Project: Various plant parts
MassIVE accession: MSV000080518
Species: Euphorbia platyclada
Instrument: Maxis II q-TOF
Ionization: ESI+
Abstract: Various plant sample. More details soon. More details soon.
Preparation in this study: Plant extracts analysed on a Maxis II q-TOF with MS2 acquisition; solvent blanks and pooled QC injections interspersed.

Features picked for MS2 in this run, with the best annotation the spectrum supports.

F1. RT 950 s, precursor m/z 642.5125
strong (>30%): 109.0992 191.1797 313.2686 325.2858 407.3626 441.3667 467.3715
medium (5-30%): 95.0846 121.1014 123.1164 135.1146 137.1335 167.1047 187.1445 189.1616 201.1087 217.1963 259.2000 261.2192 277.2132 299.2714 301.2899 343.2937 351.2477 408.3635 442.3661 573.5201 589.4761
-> Composition C40H68NO5+; not identified further.
Peak assignments: 589.4761 = C37H65O5+; 467.3715 = C28H51O5+; 442.3661 = C29H48NO2+; 441.3667 = C30H49O2+; 407.3626 = C30H47+; 325.2858 = C24H37+; 301.2899 = C22H37+; 299.2714 = C22H35+; 277.2132 = C18H29O2+; 261.2192 = C18H29O+; 167.1047 = C10H15O2+; 123.1164 = C9H15+; 109.0992 = C8H13+; 95.0846 = C7H11+

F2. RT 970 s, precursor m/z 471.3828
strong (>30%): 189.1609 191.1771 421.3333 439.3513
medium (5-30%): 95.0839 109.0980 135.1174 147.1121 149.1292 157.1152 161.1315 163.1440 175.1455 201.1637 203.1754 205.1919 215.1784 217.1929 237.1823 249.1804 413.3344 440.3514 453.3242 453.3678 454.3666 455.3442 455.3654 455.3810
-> Composition C31H51O3+; not identified further. Another ion of the same compound would help confirm this.
Peak assignments: 453.3678 = C31H49O2+; 439.3513 = C30H47O2+; 237.1823 = C15H25O2+; 215.1784 = C16H23+; 201.1637 = C15H21+; 135.1174 = C10H15+; 95.0839 = C7H11+

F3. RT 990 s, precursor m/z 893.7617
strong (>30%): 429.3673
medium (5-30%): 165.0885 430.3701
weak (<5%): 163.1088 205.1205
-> Composition C58H101O6+; not identified further.
Peak assignments: 429.3673 = C29H49O2+
Structure candidates for C29H50O3 [2M+H]+, most likely first: 0.30 Tocopherylquinone, CC1=C(C)C(=O)C(CCC(C)(O)CCCC(C)CCCC(C)CCCC(C)C)=C(C)C1=O; 0.11 Cc1c(C)c2c(c(C)c1O)CCC(C)(CCCC(C)CCCC(C)CCCC(C)(C)O)O2; 0.06 Cc1c(C)c2c(c(C)c1O)CCC(C)(CCCC(C)CCCC(C)CCC(O)C(C)C)O2; 0.03 13-hydroxy-alpha-tocopherol, Cc1c(C)c2c(c(C)c1O)CCC(C)(CCCC(C)CCCC(C)CCCC(C)CO)O2; 0.50 other

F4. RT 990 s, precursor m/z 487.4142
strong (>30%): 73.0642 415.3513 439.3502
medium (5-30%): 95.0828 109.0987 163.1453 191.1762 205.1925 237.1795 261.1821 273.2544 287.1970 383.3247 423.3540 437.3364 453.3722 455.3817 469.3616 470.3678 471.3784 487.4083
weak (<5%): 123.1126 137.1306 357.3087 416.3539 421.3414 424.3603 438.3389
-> Not annotated.

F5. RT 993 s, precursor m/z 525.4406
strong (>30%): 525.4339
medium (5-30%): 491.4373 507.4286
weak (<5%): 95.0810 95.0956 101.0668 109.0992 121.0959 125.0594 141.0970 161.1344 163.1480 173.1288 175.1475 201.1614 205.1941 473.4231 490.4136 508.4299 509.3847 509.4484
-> Formula C34H56N2O2 ([M+H]+), rings plus double bonds: 8. No structure assigned.
Peak assignments: 507.4286 = C34H55N2O+; 175.1475 = C13H19+; 173.1288 = C8H17N2O2+; 163.1480 = C12H19+; 125.0594 = C7H9O2+; 109.0992 = C8H13+

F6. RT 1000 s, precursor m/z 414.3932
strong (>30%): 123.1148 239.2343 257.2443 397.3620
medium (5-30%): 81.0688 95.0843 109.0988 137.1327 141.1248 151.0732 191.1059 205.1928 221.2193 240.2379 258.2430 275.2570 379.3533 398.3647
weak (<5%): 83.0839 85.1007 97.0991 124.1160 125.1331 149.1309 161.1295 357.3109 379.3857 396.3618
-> C25H52NO3+; most likely C25H48O3 as [M+NH4]+. No structure assigned.
Peak assignments: 379.3533 = C25H47O2+; 275.2570 = C16H35O3+; 258.2430 = C15H32NO2+; 257.2443 = C16H33O2+; 239.2343 = C16H31O+; 123.1148 = C9H15+; 97.0991 = C7H13+; 95.0843 = C7H11+; 83.0839 = C6H11+; 81.0688 = C6H9+

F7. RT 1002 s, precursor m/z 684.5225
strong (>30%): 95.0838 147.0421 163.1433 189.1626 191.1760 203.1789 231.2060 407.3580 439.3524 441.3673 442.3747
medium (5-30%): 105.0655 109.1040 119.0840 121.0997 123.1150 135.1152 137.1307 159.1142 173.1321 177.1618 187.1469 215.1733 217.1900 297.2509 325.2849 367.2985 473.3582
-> Composition C42H70NO6+; not identified further.
Peak assignments: 473.3582 = C30H49O4+; 441.3673 = C30H49O2+; 439.3524 = C30H47O2+; 367.2985 = C26H39O+; 325.2849 = C24H37+; 187.1469 = C14H19+; 173.1321 = C13H17+; 147.0421 = C9H7O2+; 135.1152 = C10H15+; 123.1150 = C9H15+; 119.0840 = C9H11+; 95.0838 = C7H11+

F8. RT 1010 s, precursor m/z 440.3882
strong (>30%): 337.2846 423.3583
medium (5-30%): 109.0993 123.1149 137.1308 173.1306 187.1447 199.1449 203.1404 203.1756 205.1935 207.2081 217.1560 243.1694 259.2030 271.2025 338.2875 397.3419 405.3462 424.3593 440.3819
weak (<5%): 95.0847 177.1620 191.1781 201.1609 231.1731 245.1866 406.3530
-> C30H50NO+; most likely C30H46O as [M+NH4]+. No structure assigned.
Peak assignments: 423.3583 = C30H47O+; 405.3462 = C30H45+; 397.3419 = C28H45O+; 337.2846 = C25H37+; 271.2025 = C19H27O+; 259.2030 = C18H27O+; 245.1866 = C17H25O+; 217.1560 = C15H21O+; 207.2081 = C15H27+; 203.1404 = C14H19O+; 173.1306 = C13H17+; 123.1149 = C9H15+; 109.0993 = C8H13+

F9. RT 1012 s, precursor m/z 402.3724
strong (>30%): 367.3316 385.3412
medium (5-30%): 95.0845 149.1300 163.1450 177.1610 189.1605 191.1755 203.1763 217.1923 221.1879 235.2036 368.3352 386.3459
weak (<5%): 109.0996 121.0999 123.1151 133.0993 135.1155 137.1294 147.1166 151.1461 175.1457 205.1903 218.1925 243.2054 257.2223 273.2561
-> Composition C27H48NO+; not identified further.
Peak assignments: 385.3412 = C27H45O+; 367.3316 = C27H43+; 235.2036 = C16H27O+; 221.1879 = C15H25O+; 135.1155 = C10H15+; 109.0996 = C8H13+; 95.0845 = C7H11+

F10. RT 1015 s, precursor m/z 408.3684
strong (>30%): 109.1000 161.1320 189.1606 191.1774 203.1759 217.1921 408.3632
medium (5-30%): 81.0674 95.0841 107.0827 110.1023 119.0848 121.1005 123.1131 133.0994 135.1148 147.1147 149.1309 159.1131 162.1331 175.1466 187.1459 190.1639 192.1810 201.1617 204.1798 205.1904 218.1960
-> No confident match or formula.

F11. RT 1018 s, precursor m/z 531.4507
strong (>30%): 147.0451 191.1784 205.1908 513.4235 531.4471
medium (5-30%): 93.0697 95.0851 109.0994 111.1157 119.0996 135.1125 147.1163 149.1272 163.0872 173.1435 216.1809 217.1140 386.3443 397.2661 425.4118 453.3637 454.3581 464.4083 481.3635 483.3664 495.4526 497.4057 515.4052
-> Composition C33H59N2O3+; not identified further. Another ion of the same compound would help confirm this.
Peak assignments: 531.4471 = C33H59N2O3+ (precursor); 497.4057 = C32H53N2O2+; 464.4083 = C29H54NO3+; 386.3443 = C26H44NO+; 163.0872 = C9H11N2O+; 147.1163 = C11H15+; 147.0451 = C9H7O2+; 135.1125 = C5H15N2O2+; 111.1157 = C8H15+; 109.0994 = C8H13+; 95.0851 = C7H11+; 93.0697 = C7H9+

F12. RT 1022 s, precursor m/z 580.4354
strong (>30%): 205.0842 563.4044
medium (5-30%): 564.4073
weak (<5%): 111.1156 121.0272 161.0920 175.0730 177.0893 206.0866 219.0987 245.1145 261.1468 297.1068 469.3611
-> C37H58NO4+; most likely C37H54O4 as [M+NH4]+. No structure assigned.
Peak assignments: 563.4044 = C37H55O4+; 205.0842 = C12H13O3+
Structure candidates for C37H54O4 [M+NH4]+, most likely first: 0.16 Cc1c(C)c2c(c3c1OC(C)(CCCC(C)CCCC(C)CCCC(C)C)CC3)C(c1ccc(O)cc1)CC(=O)O2; 0.84 other

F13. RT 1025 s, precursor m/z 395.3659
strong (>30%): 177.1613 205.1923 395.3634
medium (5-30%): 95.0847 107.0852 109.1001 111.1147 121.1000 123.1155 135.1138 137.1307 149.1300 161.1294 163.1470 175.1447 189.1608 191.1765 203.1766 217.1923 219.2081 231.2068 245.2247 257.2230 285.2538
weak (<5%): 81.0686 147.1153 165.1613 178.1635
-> Composition C29H47+; not identified further.
Peak assignments: 395.3634 = C29H47+ (precursor); 285.2538 = C21H33+; 257.2230 = C19H29+; 245.2247 = C18H29+; 219.2081 = C16H27+; 163.1470 = C12H19+; 147.1153 = C11H15+; 123.1155 = C9H15+; 111.1147 = C8H15+; 109.1001 = C8H13+; 107.0852 = C8H11+; 95.0847 = C7H11+; 81.0686 = C6H9+

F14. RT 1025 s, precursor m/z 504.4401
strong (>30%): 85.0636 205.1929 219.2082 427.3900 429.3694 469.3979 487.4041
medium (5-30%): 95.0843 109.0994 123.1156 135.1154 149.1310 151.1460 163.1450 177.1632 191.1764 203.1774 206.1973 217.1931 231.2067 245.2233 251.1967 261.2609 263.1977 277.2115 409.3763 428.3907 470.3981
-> C32H58NO3+; most likely C32H54O3 as [M+NH4]+. No structure assigned.
Peak assignments: 470.3981 = C31H52NO2+; 469.3979 = C32H53O2+; 429.3694 = C29H49O2+; 427.3900 = C30H51O+; 263.1977 = C17H27O2+; 245.2233 = C18H29+; 219.2082 = C16H27+; 151.1460 = C11H19+; 135.1154 = C10H15+; 123.1156 = C9H15+; 109.0994 = C8H13+; 95.0843 = C7H11+; 85.0636 = C5H9O+

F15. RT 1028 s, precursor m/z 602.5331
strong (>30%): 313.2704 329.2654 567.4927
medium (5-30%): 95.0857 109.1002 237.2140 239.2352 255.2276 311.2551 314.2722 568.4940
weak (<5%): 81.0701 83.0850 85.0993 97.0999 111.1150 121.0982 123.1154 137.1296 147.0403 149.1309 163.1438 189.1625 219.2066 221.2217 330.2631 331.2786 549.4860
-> Composition C35H72NO6+; not identified further. Class: Glycerolipids.
Peak assignments: 567.4927 = C35H67O5+; 549.4860 = C35H65O4+; 330.2631 = C18H36NO4+; 329.2654 = C19H37O4+; 313.2704 = C19H37O3+; 311.2551 = C19H35O3+; 239.2352 = C16H31O+; 109.1002 = C8H13+; 95.0857 = C7H11+

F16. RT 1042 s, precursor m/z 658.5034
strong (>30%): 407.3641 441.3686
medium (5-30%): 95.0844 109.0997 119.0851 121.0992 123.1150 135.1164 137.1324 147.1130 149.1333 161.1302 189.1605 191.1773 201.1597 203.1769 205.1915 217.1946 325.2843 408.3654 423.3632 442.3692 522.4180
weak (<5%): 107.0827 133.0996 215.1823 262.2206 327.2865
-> C40H68NO6+; most likely C40H64O6 as [M+NH4]+. No structure assigned.
Peak assignments: 522.4180 = C31H56NO5+; 441.3686 = C30H49O2+; 423.3632 = C30H47O+; 407.3641 = C30H47+; 135.1164 = C10H15+; 123.1150 = C9H15+; 119.0851 = C9H11+; 109.0997 = C8H13+; 95.0844 = C7H11+

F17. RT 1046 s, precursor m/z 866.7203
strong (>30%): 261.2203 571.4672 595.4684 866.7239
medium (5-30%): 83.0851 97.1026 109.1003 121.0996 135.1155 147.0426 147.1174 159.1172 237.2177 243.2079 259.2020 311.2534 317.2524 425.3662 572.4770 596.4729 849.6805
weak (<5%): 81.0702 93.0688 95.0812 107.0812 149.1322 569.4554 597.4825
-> Lipid: TG 52:7 (C55H92O6, [M+NH4]+). Sum composition; the individual chains are not resolved.
Peak assignments: 866.7239 = C55H96NO6+ (precursor); 595.4684 = C39H63O4+; 571.4672 = C37H63O4+; 261.2203 = C18H29O+; 259.2020 = C18H27O+; 243.2079 = C18H27+; 159.1172 = C12H15+; 147.1174 = C11H15+; 147.0426 = C9H7O2+; 135.1155 = C10H15+; 109.1003 = C8H13+; 97.1026 = C7H13+; 93.0688 = C7H9+; 83.0851 = C6H11+; 81.0702 = C6H9+

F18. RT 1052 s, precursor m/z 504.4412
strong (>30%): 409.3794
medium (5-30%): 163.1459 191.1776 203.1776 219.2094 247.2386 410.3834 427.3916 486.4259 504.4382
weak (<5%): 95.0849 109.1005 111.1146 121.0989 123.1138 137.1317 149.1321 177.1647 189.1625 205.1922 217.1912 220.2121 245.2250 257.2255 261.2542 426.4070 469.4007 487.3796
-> C32H58NO3+; most likely C32H54O3 as [M+NH4]+. No structure assigned.
Peak assignments: 504.4382 = C32H58NO3+ (precursor); 486.4259 = C32H56NO2+; 427.3916 = C30H51O+; 409.3794 = C30H49+; 247.2386 = C18H31+; 245.2250 = C18H29+; 219.2094 = C16H27+; 163.1459 = C12H19+; 109.1005 = C8H13+

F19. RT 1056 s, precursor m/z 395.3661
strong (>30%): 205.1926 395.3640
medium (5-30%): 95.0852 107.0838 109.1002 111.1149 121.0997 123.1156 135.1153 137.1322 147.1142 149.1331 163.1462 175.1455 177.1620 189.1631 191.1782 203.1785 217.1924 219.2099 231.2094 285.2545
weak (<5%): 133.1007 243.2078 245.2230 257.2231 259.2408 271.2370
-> Composition C29H47+; not identified further.
Peak assignments: 395.3640 = C29H47+ (precursor); 285.2545 = C21H33+; 259.2408 = C19H31+; 257.2231 = C19H29+; 245.2230 = C18H29+; 243.2078 = C18H27+; 231.2094 = C17H27+; 219.2099 = C16H27+; 163.1462 = C12H19+; 135.1153 = C10H15+; 123.1156 = C9H15+; 111.1149 = C8H15+; 109.1002 = C8H13+; 107.0838 = C8H11+; 95.0852 = C7H11+

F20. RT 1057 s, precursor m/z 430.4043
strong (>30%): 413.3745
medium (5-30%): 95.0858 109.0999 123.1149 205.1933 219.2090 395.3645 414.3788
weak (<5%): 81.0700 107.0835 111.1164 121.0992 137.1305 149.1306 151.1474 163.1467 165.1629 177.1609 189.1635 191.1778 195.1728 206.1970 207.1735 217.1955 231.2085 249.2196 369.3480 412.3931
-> Tentative composition C29H52NO+.
Peak assignments: 413.3745 = C29H49O+; 395.3645 = C29H47+; 219.2090 = C16H27+; 123.1149 = C9H15+; 109.0999 = C8H13+; 95.0858 = C7H11+
